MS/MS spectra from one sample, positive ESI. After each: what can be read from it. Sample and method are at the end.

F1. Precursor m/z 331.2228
100.039; 10 C4H6NO2+ / 102.091; 17 C5H12NO+ / 119.118; 12 C5H15N2O+ / 137.107; 2 / 138.091; 2 / 154.086; 11 C8H12NO2+ /
165.102; 11 C9H13N2O+ / 168.102; 3 / 169.086; 3 / 183.113; 3 / 201.123; 98 / 202.127; 5 /
214.180; 4 / 219.134; 100 C9H19N2O4+ / 220.138; 5 / 231.207; 4 C12H27N2O2+ / 313.212; 11 C16H29N2O4+ (loss of H2O) / 331.223; 11 precursor
Annotation: C16H31N2O5+; most likely C16H30N2O5 as [M+H]+. No structure assigned. Class: Fatty Acyls. RT = 252 s

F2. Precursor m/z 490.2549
105.070; 9 C8H9+ / 133.065; 20 C9H9O+ / 161.060; 38 C10H9O2+ / 188.070; 7 C11H10NO2+ / 189.054; 100 C11H9O3+ / 190.058; 7 /
259.144; 8 C15H19N2O2+ / 260.128; 13 C15H18NO3+ / 274.143; 8 C16H20NO3+ / 287.175; 10 C17H23N2O2+ / 288.123; 12 C16H18NO4+ / 327.206; 7 C20H27N2O2+ /
355.201; 26 C21H27N2O3+ / 373.212; 22 C21H29N2O4+ / 404.218; 58 C21H30N3O5+ (loss of C4H6O2) / 405.222; 8 / 472.244; 40 C25H34N3O6+ (loss of H2O) / 473.247; 7
Annotation: The ion is C25H36N3O7+. RT = 255 s

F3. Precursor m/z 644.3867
100.039; 2 C4H6NO2+ / 154.086; 3 C8H12NO2+ / 165.102; 3 C9H13N2O+ / 183.113; 3 C9H15N2O2+ / 201.123; 100 / 202.127; 5 /
283.129; 3 C13H19N2O5+ / 301.139; 3 C13H21N2O6+ / 311.196; 37 C16H27N2O4+ / 312.200; 4 / 334.197; 16 C14H28N3O6+ / 401.239; 15 /
402.243; 2
Annotation: Level 3: related to the [M+H]+ ion of MFO-1, CC(=O)N(O)CCCCCNC(=O)CCC(=O)N(O)CCCCCNC(=O)CCC(=O)N(O)CCCCC(=O)O, with +C5H8 (+68.0626 Da). That gives C30H53N5O10 ([M+H]+). The link is tentative. RT = 255 s

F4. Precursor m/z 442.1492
231.029; 6 C12H7O5+ / 246.040; 45 C12H8NO5+ / 284.055; 5 C15H10NO5+ / 286.071; 7 C15H12NO5+ / 298.107; 4 C17H16NO4+ / 312.086; 11 C17H14NO5+ /
316.118; 7 C17H18NO5+ / 326.066; 12 C17H12NO6+ / 326.102; 6 C18H16NO5+ / 344.077; 6 C17H14NO7+ (loss of C6H10O) / 372.071; 100 C18H14NO8+ (loss of C5H10) / 373.075; 12 /
378.133; 8 C22H20NO5+ (loss of CH2O2 + H2O) / 396.144; 10 C22H22NO6+ (loss of CH2O2) / 406.128; 6 C23H20NO6+ (loss of 2 H2O) / 424.139; 71 C23H22NO7+ (loss of H2O) / 425.142; 12 / 442.150; 45 precursor
Annotation: The ion is C23H24NO8+. RT = 262 s

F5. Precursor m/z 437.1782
199.021; 4 C6H8NaO6+ / 261.146; 86 C14H22NaO3+ / 262.149; 7 / 302.172; 5 / 309.087; 4 / 437.178; 100 precursor
Annotation: C20H30NaO9+; most likely C20H30O9 as [M+Na]+. No structure assigned. RT = 262 s

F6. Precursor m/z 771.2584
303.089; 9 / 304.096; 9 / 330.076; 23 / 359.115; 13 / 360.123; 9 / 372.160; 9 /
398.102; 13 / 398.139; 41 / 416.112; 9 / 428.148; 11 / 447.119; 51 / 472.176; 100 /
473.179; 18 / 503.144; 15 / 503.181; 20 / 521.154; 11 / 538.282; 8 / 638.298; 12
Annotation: Unknown. RT = 263 s

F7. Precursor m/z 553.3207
106.063; 2 C5H9NNa+ / 223.105; 2 C9H16N2NaO3+ / 253.188; 9 / 323.206; 3 / 353.205; 21 / 354.208; 2 /
423.221; 5 C18H32N4NaO6+ / 424.228; 2 / 448.118; 1 / 453.305; 35 C21H42N4NaO5+ / 454.308; 5 / 553.320; 100 precursor
Annotation: C25H46N4NaO8+; most likely C25H46N4O8 as [M+Na]+. No structure assigned. Class: Fatty Acyls. Another ion of the same compound would help confirm this. RT = 265 s

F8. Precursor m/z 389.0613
151.039; 4 / 172.024; 4 C6H6NO5+ / 200.019; 19 C7H6NO6+ / 208.060; 12 / 299.066; 2 / 325.045; 11 C16H9N2O6+ (loss of CH2O2 + H2O) /
327.061; 33 C16H11N2O6+ (loss of CH2O3) / 328.064; 4 / 353.040; 7 C17H9N2O7+ (loss of 2 H2O) / 371.051; 100 C17H11N2O8+ (loss of H2O) / 372.054; 13 / 389.061; 41 precursor
Annotation: C17H13N2O9+; most likely C17H12N2O9 as [M+H]+. No structure assigned. RT = 265 s

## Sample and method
Source: Streptomyces sp.
MS platform: Q Exactive
Sample: material: culture extract; medium: ISP-2 agar; method: C18 reversed phase, positive mode DDA, Q Exactive; extract: methanol; time: 14 days
Dataset: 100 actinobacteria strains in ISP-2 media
Keywords: Streptomyces, Natural Products, Actinobacteria
